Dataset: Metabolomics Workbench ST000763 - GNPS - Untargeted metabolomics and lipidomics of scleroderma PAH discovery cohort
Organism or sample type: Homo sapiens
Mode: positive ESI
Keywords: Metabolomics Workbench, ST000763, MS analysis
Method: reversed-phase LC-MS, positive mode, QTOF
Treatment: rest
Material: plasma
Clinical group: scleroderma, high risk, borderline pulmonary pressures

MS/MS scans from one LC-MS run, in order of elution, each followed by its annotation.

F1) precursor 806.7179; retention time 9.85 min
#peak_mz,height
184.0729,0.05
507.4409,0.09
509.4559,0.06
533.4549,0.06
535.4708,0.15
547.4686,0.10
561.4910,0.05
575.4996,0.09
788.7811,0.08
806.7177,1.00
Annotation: The ion is best explained as C50H96NO6+.
Assigned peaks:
  806.7177 C50H96NO6+ precursor
  561.4910 C36H65O4+
  535.4708 C34H63O4+
  533.4549 C34H61O4+
  509.4559 C32H61O4+
  507.4409 C32H59O4+
  184.0729 C9H12O4+•

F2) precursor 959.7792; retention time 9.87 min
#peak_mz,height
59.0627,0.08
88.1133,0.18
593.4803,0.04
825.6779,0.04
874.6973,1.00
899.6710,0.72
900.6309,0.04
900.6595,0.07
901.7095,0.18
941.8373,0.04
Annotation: Ion formula C61H103N2O6+; adduct and structure open. Another ion of the same compound would help confirm this.
Assigned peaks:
  901.7095 C57H93N2O6+
  874.6973 C56H92NO6+
  593.4803 C36H65O6+
  88.1133 C5H14N+

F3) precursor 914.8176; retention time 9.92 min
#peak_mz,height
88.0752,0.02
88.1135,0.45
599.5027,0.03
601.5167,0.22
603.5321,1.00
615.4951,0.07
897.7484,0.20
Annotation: Ion formula C58H108NO6+; adduct and structure open. Likely class: Glycerolipids.
Assigned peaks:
  603.5321 C39H71O4+
  601.5167 C39H69O4+
